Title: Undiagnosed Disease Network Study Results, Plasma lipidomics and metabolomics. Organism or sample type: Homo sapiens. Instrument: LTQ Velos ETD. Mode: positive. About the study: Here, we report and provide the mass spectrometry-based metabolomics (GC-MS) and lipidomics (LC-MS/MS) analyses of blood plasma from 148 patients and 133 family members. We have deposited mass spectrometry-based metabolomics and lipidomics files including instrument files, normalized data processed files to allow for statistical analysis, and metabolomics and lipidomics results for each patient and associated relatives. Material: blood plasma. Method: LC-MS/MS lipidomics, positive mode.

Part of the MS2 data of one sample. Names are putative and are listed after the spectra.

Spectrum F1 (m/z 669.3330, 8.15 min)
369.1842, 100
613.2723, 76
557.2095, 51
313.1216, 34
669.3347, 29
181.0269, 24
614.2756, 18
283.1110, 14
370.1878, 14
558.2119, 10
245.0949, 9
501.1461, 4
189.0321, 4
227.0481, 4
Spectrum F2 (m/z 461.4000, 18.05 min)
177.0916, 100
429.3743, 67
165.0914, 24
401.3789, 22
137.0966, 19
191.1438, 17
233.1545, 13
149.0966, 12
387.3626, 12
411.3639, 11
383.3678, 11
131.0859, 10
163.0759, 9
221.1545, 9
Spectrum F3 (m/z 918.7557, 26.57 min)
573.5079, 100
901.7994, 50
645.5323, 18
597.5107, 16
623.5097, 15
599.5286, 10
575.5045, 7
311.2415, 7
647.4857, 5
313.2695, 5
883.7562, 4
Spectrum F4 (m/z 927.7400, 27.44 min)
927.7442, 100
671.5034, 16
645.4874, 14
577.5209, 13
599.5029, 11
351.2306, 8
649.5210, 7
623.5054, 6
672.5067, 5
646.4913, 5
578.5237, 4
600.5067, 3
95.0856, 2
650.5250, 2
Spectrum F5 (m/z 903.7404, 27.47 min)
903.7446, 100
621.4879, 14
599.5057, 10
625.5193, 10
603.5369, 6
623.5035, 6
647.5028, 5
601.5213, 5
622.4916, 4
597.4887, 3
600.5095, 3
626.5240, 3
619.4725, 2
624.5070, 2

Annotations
F1 (669.3330): Formula only (level 4): ion C36H42FN8O4+; adduct uncertain.
Assigned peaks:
501.1461 C24H18FN8O4+ (loss of C12H24)
557.2095 C28H26FN8O4+ (loss of C8H16)
613.2723 C32H34FN8O4+ (loss of C4H8)
669.3347 precursor
F2 (461.4000): Likely formula C30H52O3 ([M+H]+, ion C30H53O3+).
Ranked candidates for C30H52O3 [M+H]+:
COC12OC(C)(CCCC(C)CCCC(C)CCCC(C)C)CCC1=C(C)C(=O)C(C)=C2C 0.14
COC(C)(CCCC(C)CCCC(C)CCCC(C)C)CCC1=C(C)C(=O)C(C)=C(C)C1=O 0.08
C=C1C(C)=C(C)C2(C(C)=O)OC(C)(CCCC(C)CCCC(C)CCCC(C)C)CCC12O 0.03
COCc1c(C)c2c(c(C)c1O)CCC(C)(CCCC(C)CCCC(C)CCCC(C)C)O2 0.03
none of these 0.72
Assigned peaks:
131.0859 C10H11+
137.0966 C9H13O+
149.0966 C10H13O+
163.0759 C10H11O2+
165.0914 C10H13O2+
177.0916 C11H13O2+
191.1438 C13H19O+
221.1545 C14H21O2+
233.1545 C15H21O2+
383.3678 C28H47+ (loss of C2H6O3)
387.3626 C27H47O+ (loss of C3H6O2)
401.3789 C28H49O+ (loss of C2H4O2)
411.3639 C29H47O+ (loss of CH6O2)
429.3743 C29H49O2+ (loss of CH4O)
F3 (918.7557): Likely formula C59H96O6 ([M+NH4]+, ion C59H100NO6+). (p = 1.00).
Assigned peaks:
573.5079 C34H69O6+
575.5045 C37H67O4+
597.5107 C36H69O6+
645.5323 C40H71NO5+•
F4 (927.7400): Tentative composition C59H100NaO6+.
Assigned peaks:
95.0856 C7H11+
351.2306 C22H32NaO2+
671.5034 C43H68NaO4+
927.7442 precursor
F5 (903.7404): Likely formula C57H100O6 ([M+Na]+, ion C57H100NaO6+).
Assigned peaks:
599.5057 C39H67O4+
619.4725 C39H64NaO4+
647.5028 C41H68NaO4+
903.7446 precursor
